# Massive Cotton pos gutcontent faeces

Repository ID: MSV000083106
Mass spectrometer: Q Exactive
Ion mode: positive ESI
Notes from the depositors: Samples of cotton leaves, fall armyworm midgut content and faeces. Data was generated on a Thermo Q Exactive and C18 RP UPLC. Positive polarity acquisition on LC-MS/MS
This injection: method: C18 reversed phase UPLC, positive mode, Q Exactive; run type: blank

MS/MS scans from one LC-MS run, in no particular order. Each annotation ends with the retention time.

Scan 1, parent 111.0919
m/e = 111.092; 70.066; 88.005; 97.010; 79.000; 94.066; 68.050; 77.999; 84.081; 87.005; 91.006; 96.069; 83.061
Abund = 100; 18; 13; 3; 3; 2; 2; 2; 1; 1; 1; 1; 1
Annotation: Ion formula C6H11N2+; adduct and structure open. RT = 1042 s.
Peak formulas, by exact mass: 68.050: C4H6N+ | 70.066: C4H8N+ | 83.061: C4H7N2+ | 84.081: C5H10N+ | 94.066: C6H8N+ | 111.092: precursor

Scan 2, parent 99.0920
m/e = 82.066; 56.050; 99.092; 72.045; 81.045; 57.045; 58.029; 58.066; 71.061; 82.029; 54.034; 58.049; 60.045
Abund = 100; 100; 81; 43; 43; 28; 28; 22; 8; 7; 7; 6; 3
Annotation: Ion formula C5H11N2+; adduct and structure open. RT = 1030 s.
Peak formulas, by exact mass: 54.034: C3H4N+ | 56.050: C3H6N+ | 57.045: C2H5N2+ | 58.066: C3H8N+ | 71.061: C3H7N2+ | 82.066: C5H8N+ | 99.092: precursor

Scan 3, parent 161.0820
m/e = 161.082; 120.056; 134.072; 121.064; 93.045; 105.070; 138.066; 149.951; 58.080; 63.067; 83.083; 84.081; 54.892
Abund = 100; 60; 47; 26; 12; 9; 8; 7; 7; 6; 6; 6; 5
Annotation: Ion formula C8H9N4+; adduct and structure open. RT = 1026 s.
Peak formulas, by exact mass: 93.045: C5H5N2+ | 120.056: C6H6N3+ | 121.064: C6H7N3+• | 134.072: C7H8N3+ | 161.082: precursor

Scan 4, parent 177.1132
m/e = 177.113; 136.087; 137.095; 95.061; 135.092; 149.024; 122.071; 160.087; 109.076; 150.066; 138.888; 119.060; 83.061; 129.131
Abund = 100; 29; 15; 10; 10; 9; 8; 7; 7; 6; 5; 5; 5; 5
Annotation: Ion formula C9H13N4+; adduct and structure open. RT = 1030 s.
Peak formulas, by exact mass: 83.061: C4H7N2+ | 95.061: C5H7N2+ | 109.076: C6H9N2+ | 119.060: C7H7N2+ | 122.071: C6H8N3+ | 135.092: C8H11N2+ | 136.087: C7H10N3+ | 137.095: C7H11N3+• | 160.087: C9H10N3+ | 177.113: precursor

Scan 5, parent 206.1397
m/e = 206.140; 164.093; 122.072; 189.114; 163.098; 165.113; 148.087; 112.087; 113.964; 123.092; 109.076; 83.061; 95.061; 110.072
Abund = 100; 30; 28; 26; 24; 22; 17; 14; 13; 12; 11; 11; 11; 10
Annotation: Ion formula C10H16N5+; adduct and structure open. RT = 1061 s.
Peak formulas, by exact mass: 83.061: C4H7N2+ | 95.061: C5H7N2+ | 109.076: C6H9N2+ | 110.072: C5H8N3+ | 112.087: C5H10N3+ | 122.072: C6H8N3+ | 123.092: C7H11N2+ | 148.087: C8H10N3+ | 163.098: C8H11N4+ | 164.093: C7H10N5+ | 165.113: C8H13N4+ | 189.114: C10H13N4+ | 206.140: precursor

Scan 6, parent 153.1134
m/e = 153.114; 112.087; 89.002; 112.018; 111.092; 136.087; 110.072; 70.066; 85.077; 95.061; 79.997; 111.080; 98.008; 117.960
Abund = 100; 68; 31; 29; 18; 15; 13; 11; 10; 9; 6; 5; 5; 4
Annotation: Ion formula C7H13N4+; adduct and structure open. RT = 1050 s.
Peak formulas, by exact mass: 70.066: C4H8N+ | 85.077: C4H9N2+ | 95.061: C5H7N2+ | 110.072: C5H8N3+ | 111.092: C6H11N2+ | 112.087: C5H10N3+ | 136.087: C7H10N3+ | 153.114: precursor

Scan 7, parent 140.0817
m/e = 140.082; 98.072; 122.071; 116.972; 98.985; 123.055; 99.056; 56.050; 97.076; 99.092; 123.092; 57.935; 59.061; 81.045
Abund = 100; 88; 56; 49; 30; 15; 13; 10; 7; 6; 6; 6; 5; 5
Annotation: Likely formula C6H9N3O ([M+H]+, ion C6H10N3O+). Likely class: Organonitrogen compounds. RT = 1053 s.
Peak formulas, by exact mass: 56.050: C3H6N+ | 59.061: C2H7N2+ | 81.045: C4H5N2+ | 97.076: C5H9N2+ | 98.072: C4H8N3+ | 99.056: C4H7N2O+ | 122.071: C6H8N3+ | 123.055: C6H7N2O+ | 140.082: precursor

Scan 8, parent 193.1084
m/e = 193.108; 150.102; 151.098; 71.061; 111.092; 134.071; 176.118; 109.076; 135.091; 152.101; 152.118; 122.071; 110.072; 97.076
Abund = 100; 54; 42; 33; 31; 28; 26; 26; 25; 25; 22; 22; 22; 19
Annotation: Ion formula C9H13N4O+; adduct and structure open. RT = 1064 s.
Peak formulas, by exact mass: 71.061: C3H7N2+ | 97.076: C5H9N2+ | 109.076: C6H9N2+ | 110.072: C5H8N3+ | 111.092: C6H11N2+ | 122.071: C6H8N3+ | 134.071: C7H8N3+ | 135.091: C8H11N2+ | 150.102: C8H12N3+ | 151.098: C7H11N4+ | 193.108: precursor

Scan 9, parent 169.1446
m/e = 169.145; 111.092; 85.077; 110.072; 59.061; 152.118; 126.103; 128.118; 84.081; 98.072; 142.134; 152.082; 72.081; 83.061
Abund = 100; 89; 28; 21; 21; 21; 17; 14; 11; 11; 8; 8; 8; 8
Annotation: Ion formula C8H17N4+; adduct and structure open. RT = 1071 s.
Peak formulas, by exact mass: 59.061: C2H7N2+ | 72.081: C4H10N+ | 83.061: C4H7N2+ | 84.081: C5H10N+ | 85.077: C4H9N2+ | 98.072: C4H8N3+ | 110.072: C5H8N3+ | 111.092: C6H11N2+ | 126.103: C6H12N3+ | 128.118: C6H14N3+ | 142.134: C7H16N3+ | 152.118: C8H14N3+ | 169.145: precursor

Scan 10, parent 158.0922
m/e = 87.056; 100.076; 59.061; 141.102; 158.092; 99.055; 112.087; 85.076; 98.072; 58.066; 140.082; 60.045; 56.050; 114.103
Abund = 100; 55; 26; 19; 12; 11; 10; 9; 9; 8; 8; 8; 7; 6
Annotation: Ion formula C6H12N3O2+; adduct and structure open. RT = 1046 s.
Peak formulas, by exact mass: 56.050: C3H6N+ | 58.066: C3H8N+ | 59.061: C2H7N2+ | 60.045: C2H6NO+ | 85.076: C4H9N2+ | 87.056: C3H7N2O+ | 98.072: C4H8N3+ | 99.055: C4H7N2O+ | 100.076: C5H10NO+ | 112.087: C5H10N3+ | 114.103: C5H12N3+ | 140.082: C6H10N3O+ | 158.092: precursor

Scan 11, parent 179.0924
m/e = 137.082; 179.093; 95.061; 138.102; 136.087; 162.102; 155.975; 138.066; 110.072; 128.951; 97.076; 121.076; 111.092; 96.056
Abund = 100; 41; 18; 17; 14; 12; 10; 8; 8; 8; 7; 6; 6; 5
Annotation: Ion formula C8H11N4O+; adduct and structure open. RT = 1065 s.
Peak formulas, by exact mass: 95.061: C5H7N2+ | 96.056: C4H6N3+ | 97.076: C5H9N2+ | 110.072: C5H8N3+ | 111.092: C6H11N2+ | 121.076: C7H9N2+ | 136.087: C7H10N3+ | 137.082: C6H9N4+ | 138.066: C6H8N3O+ | 179.093: precursor

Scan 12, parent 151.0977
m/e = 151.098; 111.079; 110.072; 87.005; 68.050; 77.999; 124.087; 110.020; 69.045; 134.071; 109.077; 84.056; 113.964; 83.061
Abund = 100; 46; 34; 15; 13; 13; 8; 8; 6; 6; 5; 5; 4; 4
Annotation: Ion formula C7H11N4+; adduct and structure open. RT = 1032 s.
Peak formulas, by exact mass: 68.050: C4H6N+ | 69.045: C3H5N2+ | 83.061: C4H7N2+ | 84.056: C3H6N3+ | 109.077: C6H9N2+ | 110.072: C5H8N3+ | 124.087: C6H10N3+ | 134.071: C7H8N3+ | 151.098: precursor

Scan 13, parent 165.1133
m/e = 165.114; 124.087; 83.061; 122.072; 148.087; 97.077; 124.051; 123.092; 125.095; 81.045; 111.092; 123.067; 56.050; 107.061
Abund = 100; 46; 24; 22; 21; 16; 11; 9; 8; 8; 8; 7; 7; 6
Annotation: Ion formula C8H13N4+; adduct and structure open. RT = 1036 s.
Peak formulas, by exact mass: 56.050: C3H6N+ | 81.045: C4H5N2+ | 83.061: C4H7N2+ | 97.077: C5H9N2+ | 107.061: C6H7N2+ | 111.092: C6H11N2+ | 122.072: C6H8N3+ | 123.067: C5H7N4+ | 123.092: C7H11N2+ | 124.087: C6H10N3+ | 148.087: C8H10N3+ | 165.114: precursor

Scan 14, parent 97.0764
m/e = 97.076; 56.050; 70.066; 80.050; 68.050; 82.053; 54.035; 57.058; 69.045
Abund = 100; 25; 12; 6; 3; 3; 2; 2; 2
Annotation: Ion formula C5H9N2+; adduct and structure open. RT = 1026 s.
Peak formulas, by exact mass: 54.035: C3H4N+ | 56.050: C3H6N+ | 68.050: C4H6N+ | 69.045: C3H5N2+ | 70.066: C4H8N+ | 80.050: C5H6N+ | 97.076: precursor

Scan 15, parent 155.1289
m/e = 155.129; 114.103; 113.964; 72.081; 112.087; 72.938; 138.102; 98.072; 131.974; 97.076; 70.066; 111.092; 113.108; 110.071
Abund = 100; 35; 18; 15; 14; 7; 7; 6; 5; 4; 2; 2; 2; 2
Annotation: Ion formula C7H15N4+; adduct and structure open. RT = 1070 s.
Peak formulas, by exact mass: 70.066: C4H8N+ | 72.081: C4H10N+ | 97.076: C5H9N2+ | 98.072: C4H8N3+ | 110.071: C5H8N3+ | 111.092: C6H11N2+ | 112.087: C5H10N3+ | 113.108: C6H13N2+ | 114.103: C5H12N3+ | 138.102: C7H12N3+ | 155.129: precursor

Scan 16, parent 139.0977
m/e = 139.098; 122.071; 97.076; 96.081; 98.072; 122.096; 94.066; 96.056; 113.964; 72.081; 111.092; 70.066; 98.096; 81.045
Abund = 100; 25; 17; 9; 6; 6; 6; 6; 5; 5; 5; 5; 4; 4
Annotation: Ion formula C6H11N4+; adduct and structure open. RT = 1072 s.
Peak formulas, by exact mass: 70.066: C4H8N+ | 72.081: C4H10N+ | 81.045: C4H5N2+ | 96.056: C4H6N3+ | 97.076: C5H9N2+ | 98.072: C4H8N3+ | 122.071: C6H8N3+ | 139.098: precursor

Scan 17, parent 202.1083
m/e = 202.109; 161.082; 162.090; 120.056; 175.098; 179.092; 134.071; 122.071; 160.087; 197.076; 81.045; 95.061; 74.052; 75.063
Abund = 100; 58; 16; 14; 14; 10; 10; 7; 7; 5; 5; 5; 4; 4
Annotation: Ion formula C10H12N5+; adduct and structure open. RT = 1056 s.
Peak formulas, by exact mass: 81.045: C4H5N2+ | 95.061: C5H7N2+ | 120.056: C6H6N3+ | 122.071: C6H8N3+ | 134.071: C7H8N3+ | 160.087: C9H10N3+ | 161.082: C8H9N4+ | 162.090: C8H10N4+• | 175.098: C9H11N4+ | 202.109: precursor

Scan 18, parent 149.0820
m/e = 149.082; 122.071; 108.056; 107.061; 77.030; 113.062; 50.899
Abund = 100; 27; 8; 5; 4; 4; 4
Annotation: Ion formula C7H9N4+; adduct and structure open. RT = 1026 s.
Peak formulas, by exact mass: 107.061: C6H7N2+ | 108.056: C5H6N3+ | 122.071: C6H8N3+ | 149.082: precursor

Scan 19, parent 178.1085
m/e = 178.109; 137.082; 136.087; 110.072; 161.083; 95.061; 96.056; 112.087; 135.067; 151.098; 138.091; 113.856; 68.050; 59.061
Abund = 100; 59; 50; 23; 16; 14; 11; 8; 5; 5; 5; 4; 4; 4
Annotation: Ion formula C8H12N5+; adduct and structure open. RT = 1043 s.
Peak formulas, by exact mass: 59.061: C2H7N2+ | 68.050: C4H6N+ | 95.061: C5H7N2+ | 96.056: C4H6N3+ | 110.072: C5H8N3+ | 112.087: C5H10N3+ | 135.067: C6H7N4+ | 136.087: C7H10N3+ | 137.082: C6H9N4+ | 151.098: C7H11N4+ | 161.083: C8H9N4+ | 178.109: precursor

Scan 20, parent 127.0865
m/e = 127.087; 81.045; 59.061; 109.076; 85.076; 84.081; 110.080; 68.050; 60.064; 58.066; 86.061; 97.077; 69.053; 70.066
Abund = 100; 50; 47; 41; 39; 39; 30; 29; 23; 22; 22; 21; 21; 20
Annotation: Ion formula C6H11N2O+; adduct and structure open. RT = 1065 s.
Peak formulas, by exact mass: 58.066: C3H8N+ | 59.061: C2H7N2+ | 68.050: C4H6N+ | 70.066: C4H8N+ | 81.045: C4H5N2+ | 84.081: C5H10N+ | 85.076: C4H9N2+ | 86.061: C4H8NO+ | 97.077: C5H9N2+ | 109.076: C6H9N2+ | 127.087: precursor

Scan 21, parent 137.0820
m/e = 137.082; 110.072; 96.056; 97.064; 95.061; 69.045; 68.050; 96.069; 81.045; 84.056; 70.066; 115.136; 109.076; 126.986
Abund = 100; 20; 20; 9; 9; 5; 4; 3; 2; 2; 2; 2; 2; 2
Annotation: Ion formula C6H9N4+; adduct and structure open. RT = 1055 s.
Peak formulas, by exact mass: 68.050: C4H6N+ | 69.045: C3H5N2+ | 70.066: C4H8N+ | 81.045: C4H5N2+ | 84.056: C3H6N3+ | 95.061: C5H7N2+ | 96.056: C4H6N3+ | 110.072: C5H8N3+ | 137.082: precursor

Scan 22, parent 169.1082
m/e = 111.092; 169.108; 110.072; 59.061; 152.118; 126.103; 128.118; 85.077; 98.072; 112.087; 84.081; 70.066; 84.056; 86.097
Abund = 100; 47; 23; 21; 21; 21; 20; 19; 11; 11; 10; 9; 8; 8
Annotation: Ion formula C7H13N4O+; adduct and structure open. RT = 1041 s.
Peak formulas, by exact mass: 59.061: C2H7N2+ | 70.066: C4H8N+ | 84.056: C3H6N3+ | 84.081: C5H10N+ | 85.077: C4H9N2+ | 86.097: C5H12N+ | 98.072: C4H8N3+ | 110.072: C5H8N3+ | 111.092: C6H11N2+ | 112.087: C5H10N3+ | 126.103: C6H12N3+ | 169.108: precursor

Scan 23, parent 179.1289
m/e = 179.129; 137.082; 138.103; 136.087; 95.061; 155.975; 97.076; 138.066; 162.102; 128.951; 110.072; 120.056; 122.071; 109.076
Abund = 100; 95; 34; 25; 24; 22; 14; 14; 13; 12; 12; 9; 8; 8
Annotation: Ion formula C9H15N4+; adduct and structure open. RT = 1043 s.
Peak formulas, by exact mass: 95.061: C5H7N2+ | 97.076: C5H9N2+ | 109.076: C6H9N2+ | 110.072: C5H8N3+ | 120.056: C6H6N3+ | 122.071: C6H8N3+ | 136.087: C7H10N3+ | 137.082: C6H9N4+ | 138.103: C7H12N3+ | 162.102: C9H12N3+ | 179.129: precursor

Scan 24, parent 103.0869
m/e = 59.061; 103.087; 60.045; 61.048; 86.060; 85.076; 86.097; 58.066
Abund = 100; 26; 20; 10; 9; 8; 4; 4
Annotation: Likely formula C4H10N2O ([M+H]+, ion C4H11N2O+). RT = 1059 s.
Chance of each structure for C4H10N2O [M+H]+: 2,5-dimethyl-1,3,4-oxadiazolidine, CC1NNC(C)O1, p=0.09 | 3,5-dimethyl-1,2,4-oxadiazolidine, CC1NOC(C)N1, p=0.03 | other, p=0.88
Peak formulas, by exact mass: 58.066: C3H8N+ | 59.061: C2H7N2+ | 60.045: C2H6NO+ | 85.076: C4H9N2+ | 86.060: C4H8NO+ | 103.087: precursor

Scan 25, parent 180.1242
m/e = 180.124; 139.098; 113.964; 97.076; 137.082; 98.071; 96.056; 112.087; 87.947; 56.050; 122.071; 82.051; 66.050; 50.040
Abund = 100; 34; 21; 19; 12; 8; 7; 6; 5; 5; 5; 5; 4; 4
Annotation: Ion formula C8H14N5+; adduct and structure open. RT = 1031 s.
Peak formulas, by exact mass: 56.050: C3H6N+ | 96.056: C4H6N3+ | 97.076: C5H9N2+ | 98.071: C4H8N3+ | 112.087: C5H10N3+ | 122.071: C6H8N3+ | 137.082: C6H9N4+ | 139.098: C6H11N4+ | 180.124: precursor

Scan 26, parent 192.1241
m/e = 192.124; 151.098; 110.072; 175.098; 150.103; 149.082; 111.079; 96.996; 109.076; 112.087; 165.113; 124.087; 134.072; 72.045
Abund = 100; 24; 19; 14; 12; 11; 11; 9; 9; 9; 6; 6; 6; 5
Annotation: Ion formula C9H14N5+; adduct and structure open. RT = 1062 s.
Peak formulas, by exact mass: 109.076: C6H9N2+ | 110.072: C5H8N3+ | 112.087: C5H10N3+ | 124.087: C6H10N3+ | 134.072: C7H8N3+ | 149.082: C7H9N4+ | 150.103: C8H12N3+ | 151.098: C7H11N4+ | 165.113: C8H13N4+ | 175.098: C9H11N4+ | 192.124: precursor

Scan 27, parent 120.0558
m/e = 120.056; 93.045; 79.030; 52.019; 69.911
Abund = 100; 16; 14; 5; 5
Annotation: Ion formula C6H6N3+; adduct and structure open. RT = 1071 s.
Peak formulas, by exact mass: 52.019: C3H2N+ | 79.030: C4H3N2+ | 93.045: C5H5N2+ | 120.056: precursor

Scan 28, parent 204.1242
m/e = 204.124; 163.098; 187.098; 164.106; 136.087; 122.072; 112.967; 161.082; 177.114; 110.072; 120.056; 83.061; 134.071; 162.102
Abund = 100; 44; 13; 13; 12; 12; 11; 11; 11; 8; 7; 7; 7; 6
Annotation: Ion formula C10H14N5+; adduct and structure open. RT = 1061 s.
Peak formulas, by exact mass: 83.061: C4H7N2+ | 110.072: C5H8N3+ | 120.056: C6H6N3+ | 122.072: C6H8N3+ | 134.071: C7H8N3+ | 136.087: C7H10N3+ | 161.082: C8H9N4+ | 163.098: C8H11N4+ | 164.106: C8H12N4+• | 187.098: C10H11N4+ | 204.124: precursor
